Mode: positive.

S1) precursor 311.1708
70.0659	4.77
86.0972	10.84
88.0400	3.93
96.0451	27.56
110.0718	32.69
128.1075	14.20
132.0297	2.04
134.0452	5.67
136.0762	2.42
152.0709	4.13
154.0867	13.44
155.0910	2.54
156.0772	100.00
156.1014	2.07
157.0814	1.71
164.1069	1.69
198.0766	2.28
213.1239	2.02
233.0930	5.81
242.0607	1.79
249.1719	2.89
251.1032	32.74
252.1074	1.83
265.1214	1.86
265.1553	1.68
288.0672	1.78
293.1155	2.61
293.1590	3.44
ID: Ion C14H23N4O4+, likely [M+H]+ of C14H22N4O4; structure open. Confidence 0.99. It comes off at 363 s.
Fragment ions: m/z 70.0659 C4H8N+ | m/z 86.0972 C5H12N+ | m/z 96.0451 C5H6NO+ | m/z 110.0718 C5H8N3+ | m/z 128.1075 C7H14NO+ | m/z 134.0452 C4H8NO4+ | m/z 152.0709 C8H10NO2+ | m/z 154.0867 C8H12NO2+ | m/z 156.0772 C6H10N3O2+ | m/z 233.0930 C12H13N2O3+ (C2H10N2O lost) | m/z 251.1032 C12H15N2O4+ (C2H8N2 lost)

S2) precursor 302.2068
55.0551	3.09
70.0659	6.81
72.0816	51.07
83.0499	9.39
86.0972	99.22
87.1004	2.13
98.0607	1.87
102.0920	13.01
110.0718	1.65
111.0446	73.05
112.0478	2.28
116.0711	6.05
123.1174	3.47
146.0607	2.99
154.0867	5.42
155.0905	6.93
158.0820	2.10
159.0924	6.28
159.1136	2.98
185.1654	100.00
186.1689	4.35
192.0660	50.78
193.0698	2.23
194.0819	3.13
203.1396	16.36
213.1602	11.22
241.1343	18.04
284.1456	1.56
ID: Ion C14H28N3O4+, likely [M+H]+ of C14H27N3O4; structure open. Confidence 0.98. It comes off at 363 s.
Fragment ions: m/z 70.0659 C4H8N+ | m/z 72.0816 C4H10N+ | m/z 83.0499 C5H7O+ | m/z 86.0972 C5H12N+ | m/z 102.0920 C5H12NO+ | m/z 111.0446 C6H7O2+ | m/z 116.0711 C5H10NO2+ | m/z 154.0867 C8H12NO2+ | m/z 159.0924 C10H11N2+ | m/z 185.1654 C10H21N2O+ | m/z 203.1396 C9H19N2O3+ (C5H9NO lost) | m/z 213.1602 C11H21N2O2+ (C3H7NO2 lost)

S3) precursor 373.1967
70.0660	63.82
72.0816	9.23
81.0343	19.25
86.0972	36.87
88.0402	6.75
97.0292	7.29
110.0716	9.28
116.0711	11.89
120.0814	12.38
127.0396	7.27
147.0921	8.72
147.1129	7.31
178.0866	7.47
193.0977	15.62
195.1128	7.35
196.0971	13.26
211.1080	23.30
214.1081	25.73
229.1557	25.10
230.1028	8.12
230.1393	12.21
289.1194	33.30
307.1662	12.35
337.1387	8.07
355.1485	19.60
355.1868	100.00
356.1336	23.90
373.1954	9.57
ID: Ion C17H29N2O7+, likely [M+H]+ of C17H28N2O7; structure open. Confidence 0.85. It comes off at 364 s.
Fragment ions: m/z 70.0660 C4H8N+ | m/z 72.0816 C4H10N+ | m/z 81.0343 C5H5O+ | m/z 86.0972 C5H12N+ | m/z 88.0402 C3H6NO2+ | m/z 97.0292 C5H5O2+ | m/z 116.0711 C5H10NO2+ | m/z 120.0814 C8H10N+ | m/z 127.0396 C6H7O3+ | m/z 147.0921 C9H11N2+ | m/z 147.1129 C6H15N2O2+ | m/z 178.0866 C10H12NO2+ | m/z 193.0977 C10H13N2O2+ | m/z 195.1128 C10H15N2O2+ | m/z 196.0971 C10H14NO3+ | m/z 211.1080 C10H15N2O3+ | m/z 214.1081 C10H16NO4+ | m/z 229.1557 C11H21N2O3+ | m/z 230.1028 C10H16NO5+ | m/z 230.1393 C11H20NO4+ | m/z 289.1194 C15H17N2O4+ (C2H12O3 lost) | m/z 307.1662 C16H23N2O4+ (CH6O3 lost) | m/z 355.1868 C17H27N2O6+ (H2O lost) | m/z 373.1954 C17H29N2O7+ (precursor)

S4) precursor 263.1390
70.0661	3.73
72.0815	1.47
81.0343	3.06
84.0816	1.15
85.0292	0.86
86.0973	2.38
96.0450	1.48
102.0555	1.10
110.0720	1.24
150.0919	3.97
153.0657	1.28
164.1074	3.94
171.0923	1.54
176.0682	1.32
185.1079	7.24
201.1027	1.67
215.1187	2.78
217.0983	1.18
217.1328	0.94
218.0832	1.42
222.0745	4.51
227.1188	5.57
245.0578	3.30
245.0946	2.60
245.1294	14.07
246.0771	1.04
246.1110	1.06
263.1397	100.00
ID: Ion formula C14H19N2O3+; adduct and structure open. Confidence 0.98. It comes off at 364 s.
Fragment ions: m/z 70.0661 C4H8N+ | m/z 72.0815 C4H10N+ | m/z 81.0343 C5H5O+ | m/z 84.0816 C5H10N+ | m/z 85.0292 C4H5O2+ | m/z 86.0973 C5H12N+ | m/z 96.0450 C5H6NO+ | m/z 102.0555 C4H8NO2+ | m/z 150.0919 C9H12NO+ | m/z 153.0657 C7H9N2O2+ | m/z 164.1074 C10H14NO+ (C4H5NO2 lost) | m/z 171.0923 C11H11N2+ (C3H8O3 lost) | m/z 185.1079 C12H13N2+ (C2H6O3 lost) | m/z 201.1027 C12H13N2O+ (C2H6O2 lost) | m/z 215.1187 C13H15N2O+ (CH4O2 lost) | m/z 217.0983 C12H13N2O2+ (C2H6O lost) | m/z 218.0832 C12H12NO3+ (C2H7N lost) | m/z 227.1188 C14H15N2O+ (2 H2O lost) | m/z 245.1294 C14H17N2O2+ (H2O lost) | m/z 263.1397 C14H19N2O3+ (precursor)

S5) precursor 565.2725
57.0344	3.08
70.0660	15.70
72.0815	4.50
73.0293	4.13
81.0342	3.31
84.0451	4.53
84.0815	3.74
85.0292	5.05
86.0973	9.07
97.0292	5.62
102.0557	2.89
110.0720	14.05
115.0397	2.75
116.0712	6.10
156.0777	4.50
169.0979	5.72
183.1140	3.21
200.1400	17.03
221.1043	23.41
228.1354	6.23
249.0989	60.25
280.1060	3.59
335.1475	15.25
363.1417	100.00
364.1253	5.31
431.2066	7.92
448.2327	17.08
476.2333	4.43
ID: Ion C24H37N8O8+, likely [M+H]+ of C24H36N8O8; structure open. Likely class: Polypeptides. Confidence 0.98. It comes off at 364 s.
Fragment ions: m/z 70.0660 C4H8N+ | m/z 72.0815 C4H10N+ | m/z 73.0293 C3H5O2+ | m/z 84.0451 C4H6NO+ | m/z 85.0292 C4H5O2+ | m/z 86.0973 C5H12N+ | m/z 97.0292 C5H5O2+ | m/z 110.0720 C5H8N3+ | m/z 116.0712 C5H10NO2+ | m/z 156.0777 C6H10N3O2+ | m/z 169.0979 C8H13N2O2+ | m/z 200.1400 C9H18N3O2+ | m/z 221.1043 C10H13N4O2+ | m/z 228.1354 C10H18N3O3+ | m/z 363.1417 C15H19N6O5+ | m/z 431.2066 C20H27N6O5+ | m/z 448.2327 C20H30N7O5+

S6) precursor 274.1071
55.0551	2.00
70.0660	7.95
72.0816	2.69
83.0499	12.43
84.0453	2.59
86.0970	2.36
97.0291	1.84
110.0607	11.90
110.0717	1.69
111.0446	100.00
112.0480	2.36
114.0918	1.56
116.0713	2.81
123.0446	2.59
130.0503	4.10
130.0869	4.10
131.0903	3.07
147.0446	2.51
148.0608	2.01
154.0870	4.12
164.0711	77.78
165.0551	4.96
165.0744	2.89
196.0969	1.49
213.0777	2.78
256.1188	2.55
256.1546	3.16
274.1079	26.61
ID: Tentative composition C15H16NO4+. Confidence 0.61. It comes off at 364 s.
Fragment ions: m/z 70.0660 C4H8N+ | m/z 83.0499 C5H7O+ | m/z 110.0607 C6H8NO+ | m/z 111.0446 C6H7O2+ | m/z 130.0503 C5H8NO3+ | m/z 154.0870 C8H12NO2+ | m/z 164.0711 C9H10NO2+ | m/z 165.0551 C9H9O3+ | m/z 274.1079 C15H16NO4+ (precursor)

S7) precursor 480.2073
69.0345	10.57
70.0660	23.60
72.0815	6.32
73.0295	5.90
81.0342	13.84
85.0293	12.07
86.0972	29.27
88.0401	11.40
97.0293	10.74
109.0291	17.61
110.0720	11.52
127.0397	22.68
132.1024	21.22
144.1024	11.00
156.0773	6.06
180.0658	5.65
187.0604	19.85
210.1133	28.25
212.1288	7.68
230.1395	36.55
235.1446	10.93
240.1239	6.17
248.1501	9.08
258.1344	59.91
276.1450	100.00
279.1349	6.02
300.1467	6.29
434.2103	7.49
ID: The ion is best explained as C20H34NO12+. It comes off at 364 s.
Fragment ions: m/z 69.0345 C4H5O+ | m/z 73.0295 C3H5O2+ | m/z 81.0342 C5H5O+ | m/z 85.0293 C4H5O2+ | m/z 97.0293 C5H5O2+ | m/z 109.0291 C6H5O2+ | m/z 127.0397 C6H7O3+ | m/z 180.0658 C9H10NO3+ | m/z 187.0604 C8H11O5+ | m/z 210.1133 C11H16NO3+ | m/z 212.1288 C11H18NO3+ | m/z 230.1395 C11H20NO4+ | m/z 240.1239 C12H18NO4+ | m/z 248.1501 C11H22NO5+ | m/z 258.1344 C12H20NO5+ | m/z 276.1450 C12H22NO6+

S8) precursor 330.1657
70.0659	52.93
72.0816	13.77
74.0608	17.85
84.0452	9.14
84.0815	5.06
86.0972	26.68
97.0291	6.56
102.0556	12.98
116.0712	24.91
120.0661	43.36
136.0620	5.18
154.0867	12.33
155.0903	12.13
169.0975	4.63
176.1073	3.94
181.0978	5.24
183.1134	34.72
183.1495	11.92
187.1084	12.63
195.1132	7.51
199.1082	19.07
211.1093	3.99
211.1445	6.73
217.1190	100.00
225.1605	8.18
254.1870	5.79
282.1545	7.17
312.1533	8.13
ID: Ion C14H24N3O6+, likely [M+H]+ of C14H23N3O6; structure open. Confidence 0.99. It comes off at 364 s.
Fragment ions: m/z 70.0659 C4H8N+ | m/z 72.0816 C4H10N+ | m/z 74.0608 C3H8NO+ | m/z 84.0452 C4H6NO+ | m/z 84.0815 C5H10N+ | m/z 86.0972 C5H12N+ | m/z 97.0291 C5H5O2+ | m/z 102.0556 C4H8NO2+ | m/z 116.0712 C5H10NO2+ | m/z 120.0661 C4H10NO3+ | m/z 136.0620 C4H10NO4+ | m/z 154.0867 C8H12NO2+ | m/z 169.0975 C8H13N2O2+ | m/z 181.0978 C9H13N2O2+ | m/z 183.1134 C9H15N2O2+ | m/z 183.1495 C10H19N2O+ | m/z 187.1084 C8H15N2O3+ | m/z 195.1132 C10H15N2O2+ | m/z 199.1082 C9H15N2O3+ | m/z 211.1445 C11H19N2O2+ | m/z 217.1190 C9H17N2O4+ | m/z 225.1605 C12H21N2O2+

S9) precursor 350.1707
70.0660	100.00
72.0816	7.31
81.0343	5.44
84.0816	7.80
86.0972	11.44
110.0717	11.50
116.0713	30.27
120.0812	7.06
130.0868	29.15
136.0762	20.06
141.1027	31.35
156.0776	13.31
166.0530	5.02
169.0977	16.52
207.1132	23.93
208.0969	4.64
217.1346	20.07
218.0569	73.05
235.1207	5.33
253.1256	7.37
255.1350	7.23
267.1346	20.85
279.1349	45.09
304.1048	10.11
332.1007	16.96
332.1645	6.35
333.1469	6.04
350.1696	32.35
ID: Ion formula C17H24N3O5+; adduct and structure open. Confidence 1.00. It comes off at 364 s.
Fragment ions: m/z 70.0660 C4H8N+ | m/z 72.0816 C4H10N+ | m/z 81.0343 C5H5O+ | m/z 84.0816 C5H10N+ | m/z 86.0972 C5H12N+ | m/z 110.0717 C5H8N3+ | m/z 116.0713 C5H10NO2+ | m/z 120.0812 C8H10N+ | m/z 130.0868 C6H12NO2+ | m/z 136.0762 C8H10NO+ | m/z 141.1027 C7H13N2O+ | m/z 156.0776 C6H10N3O2+ | m/z 169.0977 C8H13N2O2+ | m/z 207.1132 C11H15N2O2+ | m/z 208.0969 C11H14NO3+ | m/z 217.1346 C13H17N2O+ | m/z 218.0569 C10H8N3O3+ | m/z 255.1350 C12H19N2O4+ (C5H5NO lost) | m/z 267.1346 C13H19N2O4+ (C4H5NO lost) | m/z 279.1349 C14H19N2O4+ (C3H5NO lost) | m/z 333.1469 C17H21N2O5+ (NH3 lost) | m/z 350.1696 C17H24N3O5+ (precursor)

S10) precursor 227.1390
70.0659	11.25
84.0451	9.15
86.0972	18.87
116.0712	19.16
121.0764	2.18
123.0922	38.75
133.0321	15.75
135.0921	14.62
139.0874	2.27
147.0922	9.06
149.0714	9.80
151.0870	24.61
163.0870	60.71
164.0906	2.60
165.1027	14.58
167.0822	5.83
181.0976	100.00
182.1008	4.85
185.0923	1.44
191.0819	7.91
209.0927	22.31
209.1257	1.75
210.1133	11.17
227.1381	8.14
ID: Ion formula C11H19N2O3+; adduct and structure open. Confidence 0.97. It comes off at 365 s.
Fragment ions: m/z 70.0659 C4H8N+ | m/z 84.0451 C4H6NO+ | m/z 86.0972 C5H12N+ | m/z 116.0712 C5H10NO2+ | m/z 123.0922 C7H11N2+ | m/z 135.0921 C8H11N2+ (C3H8O3 lost) | m/z 147.0922 C9H11N2+ (C2H8O3 lost) | m/z 149.0714 C8H9N2O+ (C3H10O2 lost) | m/z 151.0870 C8H11N2O+ (C3H8O2 lost) | m/z 163.0870 C9H11N2O+ (C2H8O2 lost) | m/z 165.1027 C9H13N2O+ (C2H6O2 lost) | m/z 167.0822 C8H11N2O2+ (C3H8O lost) | m/z 181.0976 C9H13N2O2+ (C2H6O lost) | m/z 210.1133 C11H16NO3+ (NH3 lost) | m/z 227.1381 C11H19N2O3+ (precursor)

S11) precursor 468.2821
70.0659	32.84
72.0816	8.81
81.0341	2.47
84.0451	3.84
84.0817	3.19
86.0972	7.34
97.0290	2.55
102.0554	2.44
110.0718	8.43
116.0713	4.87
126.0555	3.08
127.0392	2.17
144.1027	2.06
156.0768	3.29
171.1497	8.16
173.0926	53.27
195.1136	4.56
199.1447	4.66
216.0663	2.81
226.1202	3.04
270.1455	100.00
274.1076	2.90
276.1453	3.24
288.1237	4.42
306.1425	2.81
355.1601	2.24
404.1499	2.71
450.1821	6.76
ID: Ion C22H38N5O6+, likely [M+H]+ of C22H37N5O6; structure open. Likely class: Polypeptides. Confidence 0.98. It comes off at 365 s.
Fragment ions: m/z 70.0659 C4H8N+ | m/z 72.0816 C4H10N+ | m/z 86.0972 C5H12N+ | m/z 110.0718 C5H8N3+ | m/z 116.0713 C5H10NO2+ | m/z 171.1497 C9H19N2O+ | m/z 173.0926 C7H13N2O3+ | m/z 195.1136 C10H15N2O2+ | m/z 199.1447 C10H19N2O2+ | m/z 270.1455 C12H20N3O4+

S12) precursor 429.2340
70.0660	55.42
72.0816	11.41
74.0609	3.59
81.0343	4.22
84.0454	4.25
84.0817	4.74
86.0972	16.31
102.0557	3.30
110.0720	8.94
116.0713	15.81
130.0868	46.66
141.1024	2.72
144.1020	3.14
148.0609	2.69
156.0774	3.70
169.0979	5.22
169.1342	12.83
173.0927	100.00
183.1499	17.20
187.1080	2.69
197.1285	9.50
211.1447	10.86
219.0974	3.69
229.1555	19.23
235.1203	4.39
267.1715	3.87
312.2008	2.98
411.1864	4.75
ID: Ion C19H33N4O7+, likely [M+H]+ of C19H32N4O7; structure open. Confidence 0.92. It comes off at 366 s.
Fragment ions: m/z 70.0660 C4H8N+ | m/z 72.0816 C4H10N+ | m/z 81.0343 C5H5O+ | m/z 84.0454 C4H6NO+ | m/z 84.0817 C5H10N+ | m/z 86.0972 C5H12N+ | m/z 110.0720 C5H8N3+ | m/z 116.0713 C5H10NO2+ | m/z 130.0868 C6H12NO2+ | m/z 169.0979 C8H13N2O2+ | m/z 169.1342 C9H17N2O+ | m/z 173.0927 C7H13N2O3+ | m/z 183.1499 C10H19N2O+ | m/z 197.1285 C10H17N2O2+ | m/z 211.1447 C11H19N2O2+ | m/z 229.1555 C11H21N2O3+ | m/z 235.1203 C11H15N4O2+

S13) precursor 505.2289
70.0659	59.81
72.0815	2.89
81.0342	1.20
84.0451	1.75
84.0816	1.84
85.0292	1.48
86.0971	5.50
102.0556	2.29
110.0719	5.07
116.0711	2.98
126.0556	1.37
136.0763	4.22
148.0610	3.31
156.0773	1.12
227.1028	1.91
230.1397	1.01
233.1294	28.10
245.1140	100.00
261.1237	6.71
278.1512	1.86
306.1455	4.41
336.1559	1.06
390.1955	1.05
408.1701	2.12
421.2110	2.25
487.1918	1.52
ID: Ion C24H33N4O8+, likely [M+H]+ of C24H32N4O8; structure open. Confidence 0.98. It comes off at 366 s.
Fragment ions: m/z 70.0659 C4H8N+ | m/z 86.0971 C5H12N+ | m/z 110.0719 C5H8N3+ | m/z 136.0763 C8H10NO+ | m/z 233.1294 C13H17N2O2+ | m/z 245.1140 C10H17N2O5+ | m/z 261.1237 C14H17N2O3+ | m/z 306.1455 C15H20N3O4+
Chance of each structure for C24H32N4O8 [M+H]+: O=C(O)CCC(NC(=O)C1CCCN1C(=O)C(Cc1ccc(O)cc1)NC(=O)C1CCCN1)C(=O)O (in silico) 0.18 | something else 0.82

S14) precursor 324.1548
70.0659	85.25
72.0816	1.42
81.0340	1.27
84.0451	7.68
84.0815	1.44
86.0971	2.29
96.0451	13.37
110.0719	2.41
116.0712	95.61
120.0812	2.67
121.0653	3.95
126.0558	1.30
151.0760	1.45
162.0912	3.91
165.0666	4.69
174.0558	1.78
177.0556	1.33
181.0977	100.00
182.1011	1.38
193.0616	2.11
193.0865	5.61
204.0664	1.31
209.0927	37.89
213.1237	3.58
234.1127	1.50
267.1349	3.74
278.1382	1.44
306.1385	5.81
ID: Ion C15H22N3O5+, likely [M+H]+ of C15H21N3O5; structure open. Confidence 0.95. It comes off at 366 s.
Fragment ions: m/z 70.0659 C4H8N+ | m/z 84.0451 C4H6NO+ | m/z 96.0451 C5H6NO+ | m/z 116.0712 C5H10NO2+ | m/z 165.0666 C8H9N2O2+ | m/z 181.0977 C9H13N2O2+ | m/z 193.0865 C11H13O3+ | m/z 209.0927 C10H13N2O3+
Chance of each structure: O=C1CCC(C(=O)N2CCCC2C(=O)N2CCCC2C(=O)O)N1 as [M+H]+ (in silico) 0.23 | Glu-Pro-Pro, NC(CCC(=O)O)C(=O)N1CCCC1C(=O)N1CCCC1C(=O)O as [M+H-H2O]+ 0.05 | something else 0.72

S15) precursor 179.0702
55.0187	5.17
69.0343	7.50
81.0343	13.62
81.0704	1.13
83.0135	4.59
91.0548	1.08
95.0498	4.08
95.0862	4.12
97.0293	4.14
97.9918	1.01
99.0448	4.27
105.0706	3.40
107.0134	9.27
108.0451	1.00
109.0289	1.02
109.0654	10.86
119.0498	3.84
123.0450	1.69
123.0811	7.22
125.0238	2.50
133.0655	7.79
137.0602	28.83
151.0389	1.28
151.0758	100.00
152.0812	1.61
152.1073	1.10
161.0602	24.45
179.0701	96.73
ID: Ion formula C10H11O3+; adduct and structure open. Confidence 0.99. It comes off at 366 s.
Fragment ions: m/z 55.0187 C3H3O+ | m/z 69.0343 C4H5O+ | m/z 81.0343 C5H5O+ (C5H6O2 lost) | m/z 83.0135 C4H3O2+ (C6H8O lost) | m/z 95.0498 C6H7O+ (C4H4O2 lost) | m/z 95.0862 C7H11+ (C3O3 lost) | m/z 97.0293 C5H5O2+ (C5H6O lost) | m/z 99.0448 C5H7O2+ (C5H4O lost) | m/z 109.0654 C7H9O+ (C3H2O2 lost) | m/z 123.0811 C8H11O+ (C2O2 lost) | m/z 133.0655 C9H9O+ (CH2O2 lost) | m/z 137.0602 C8H9O2+ (C2H2O lost) | m/z 151.0758 C9H11O2+ (CO lost) | m/z 161.0602 C10H9O2+ (H2O lost) | m/z 179.0701 C10H11O3+ (precursor)

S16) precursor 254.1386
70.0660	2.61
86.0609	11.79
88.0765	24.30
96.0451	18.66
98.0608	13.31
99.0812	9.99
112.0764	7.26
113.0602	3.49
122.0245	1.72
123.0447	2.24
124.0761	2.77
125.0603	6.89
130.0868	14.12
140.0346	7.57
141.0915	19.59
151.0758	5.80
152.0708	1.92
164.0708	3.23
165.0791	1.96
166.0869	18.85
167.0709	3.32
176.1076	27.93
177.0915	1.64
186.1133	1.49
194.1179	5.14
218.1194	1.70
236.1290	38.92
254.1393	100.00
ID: Ion formula C13H20NO4+; adduct and structure open. Confidence 1.00. It comes off at 367 s.
Fragment ions: m/z 70.0660 C4H8N+ | m/z 86.0609 C4H8NO+ | m/z 88.0765 C4H10NO+ | m/z 96.0451 C5H6NO+ | m/z 98.0608 C5H8NO+ | m/z 99.0812 C6H11O+ | m/z 112.0764 C6H10NO+ | m/z 113.0602 C6H9O2+ | m/z 122.0245 C6H4NO2+ | m/z 123.0447 C7H7O2+ | m/z 124.0761 C7H10NO+ | m/z 125.0603 C7H9O2+ | m/z 130.0868 C6H12NO2+ | m/z 140.0346 C6H6NO3+ | m/z 141.0915 C8H13O2+ | m/z 151.0758 C9H11O2+ | m/z 152.0708 C8H10NO2+ | m/z 164.0708 C9H10NO2+ (C4H10O2 lost) | m/z 166.0869 C9H12NO2+ (C4H8O2 lost) | m/z 167.0709 C9H11O3+ (C4H9NO lost) | m/z 176.1076 C11H14NO+ (C2H6O3 lost) | m/z 177.0915 C11H13O2+ (C2H7NO2 lost) | m/z 194.1179 C11H16NO2+ (C2H4O2 lost) | m/z 218.1194 C13H16NO2+ (2 H2O lost) | m/z 236.1290 C13H18NO3+ (H2O lost) | m/z 254.1393 C13H20NO4+ (precursor)

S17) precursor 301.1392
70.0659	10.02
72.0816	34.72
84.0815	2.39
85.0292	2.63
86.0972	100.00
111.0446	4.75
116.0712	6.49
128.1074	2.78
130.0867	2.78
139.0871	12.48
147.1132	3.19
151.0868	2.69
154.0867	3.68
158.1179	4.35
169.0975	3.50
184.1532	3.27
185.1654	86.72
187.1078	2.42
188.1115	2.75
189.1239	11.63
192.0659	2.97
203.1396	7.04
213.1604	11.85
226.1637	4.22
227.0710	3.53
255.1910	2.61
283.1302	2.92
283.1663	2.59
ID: Ion formula C13H21N2O6+; adduct and structure open. Confidence 0.98. It comes off at 367 s.
Fragment ions: m/z 70.0659 C4H8N+ | m/z 72.0816 C4H10N+ | m/z 86.0972 C5H12N+ | m/z 111.0446 C6H7O2+ | m/z 116.0712 C5H10NO2+ | m/z 139.0871 C7H11N2O+ | m/z 158.1179 C8H16NO2+ | m/z 185.1654 C10H21N2O+ | m/z 189.1239 C8H17N2O3+ | m/z 203.1396 C9H19N2O3+ (C4H2O3 lost) | m/z 213.1604 C11H21N2O2+ (C2O4 lost)

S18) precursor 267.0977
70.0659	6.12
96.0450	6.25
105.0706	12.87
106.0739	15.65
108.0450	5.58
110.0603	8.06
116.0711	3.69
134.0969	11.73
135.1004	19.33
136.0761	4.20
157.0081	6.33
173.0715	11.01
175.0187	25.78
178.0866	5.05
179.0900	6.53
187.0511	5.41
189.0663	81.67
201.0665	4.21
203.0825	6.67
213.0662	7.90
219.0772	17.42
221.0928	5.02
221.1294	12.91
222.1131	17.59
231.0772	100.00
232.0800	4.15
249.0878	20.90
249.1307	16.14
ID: Ion C12H15N2O5+, likely [M+H]+ of C12H14N2O5; structure open. Confidence 1.00. It comes off at 367 s.
Fragment ions: m/z 70.0659 C4H8N+ | m/z 96.0450 C5H6NO+ | m/z 105.0706 C8H9+ | m/z 108.0450 C6H6NO+ | m/z 110.0603 C6H8NO+ | m/z 134.0969 C9H12N+ | m/z 136.0761 C8H10NO+ | m/z 173.0715 C10H9N2O+ (C2H6O4 lost) | m/z 178.0866 C10H12NO2+ (C2H3NO3 lost) | m/z 187.0511 C10H7N2O2+ (C2H8O3 lost) | m/z 189.0663 C10H9N2O2+ (C2H6O3 lost) | m/z 201.0665 C11H9N2O2+ (CH6O3 lost) | m/z 203.0825 C11H11N2O2+ (CH2O2 + H2O lost) | m/z 213.0662 C12H9N2O2+ (3 H2O lost) | m/z 219.0772 C11H11N2O3+ (CH4O2 lost) | m/z 221.0928 C11H13N2O3+ (CH2O2 lost) | m/z 231.0772 C12H11N2O3+ (2 H2O lost) | m/z 249.0878 C12H13N2O4+ (H2O lost)

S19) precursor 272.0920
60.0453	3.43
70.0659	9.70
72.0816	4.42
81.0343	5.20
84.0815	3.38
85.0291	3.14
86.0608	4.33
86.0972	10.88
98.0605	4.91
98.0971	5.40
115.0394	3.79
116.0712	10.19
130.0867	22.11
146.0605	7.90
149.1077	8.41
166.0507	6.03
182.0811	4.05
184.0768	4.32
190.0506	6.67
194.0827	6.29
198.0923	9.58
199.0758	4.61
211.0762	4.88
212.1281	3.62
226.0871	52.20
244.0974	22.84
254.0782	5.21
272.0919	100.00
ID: Ion formula C15H14NO4+; adduct and structure open. Confidence 0.99. It comes off at 368 s.
Fragment ions: m/z 60.0453 C2H6NO+ | m/z 70.0659 C4H8N+ | m/z 81.0343 C5H5O+ | m/z 85.0291 C4H5O2+ | m/z 86.0608 C4H8NO+ | m/z 98.0605 C5H8NO+ | m/z 115.0394 C5H7O3+ | m/z 146.0605 C9H8NO+ | m/z 166.0507 C8H8NO3+ | m/z 184.0768 C12H10NO+ (C3H4O3 lost) | m/z 190.0506 C10H8NO3+ (C5H6O lost) | m/z 198.0923 C13H12NO+ (C2H2O3 lost) | m/z 199.0758 C13H11O2+ (C2H3NO2 lost) | m/z 211.0762 C14H11O2+ (CH3NO2 lost) | m/z 226.0871 C14H12NO2+ (CH2O2 lost) | m/z 244.0974 C14H14NO3+ (CO lost) | m/z 272.0919 C15H14NO4+ (precursor)

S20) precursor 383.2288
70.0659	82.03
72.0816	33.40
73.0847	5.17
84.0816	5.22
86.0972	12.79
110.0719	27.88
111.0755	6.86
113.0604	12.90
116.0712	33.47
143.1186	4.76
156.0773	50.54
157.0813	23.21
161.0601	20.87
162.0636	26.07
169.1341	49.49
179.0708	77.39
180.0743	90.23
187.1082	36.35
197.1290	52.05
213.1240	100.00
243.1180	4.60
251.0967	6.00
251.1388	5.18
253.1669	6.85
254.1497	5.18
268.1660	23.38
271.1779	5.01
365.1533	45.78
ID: Ion C18H31N4O5+, likely [M+H]+ of C18H30N4O5; structure open. Confidence 0.99. It comes off at 368 s.
Fragment ions: m/z 70.0659 C4H8N+ | m/z 72.0816 C4H10N+ | m/z 84.0816 C5H10N+ | m/z 86.0972 C5H12N+ | m/z 110.0719 C5H8N3+ | m/z 113.0604 C6H9O2+ | m/z 116.0712 C5H10NO2+ | m/z 143.1186 C7H15N2O+ | m/z 156.0773 C6H10N3O2+ | m/z 161.0601 C10H9O2+ | m/z 169.1341 C9H17N2O+ | m/z 179.0708 C10H11O3+ | m/z 187.1082 C8H15N2O3+ | m/z 197.1290 C10H17N2O2+ | m/z 213.1240 C10H17N2O3+ | m/z 253.1669 C12H21N4O2+ | m/z 268.1660 C13H22N3O3+ | m/z 271.1779 C12H23N4O3+

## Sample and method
Source given for the study: cereal vinegar sediment (food)
Mass spectrometer: Q Exactive HF-X
Preparation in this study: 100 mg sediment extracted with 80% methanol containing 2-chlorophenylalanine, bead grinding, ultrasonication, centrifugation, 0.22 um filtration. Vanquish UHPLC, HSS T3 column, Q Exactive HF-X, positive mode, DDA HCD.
Extract: 80% methanol
Material: cereal vinegar sediment
Method: positive mode, HSS T3, Q Exactive HF-X
Study: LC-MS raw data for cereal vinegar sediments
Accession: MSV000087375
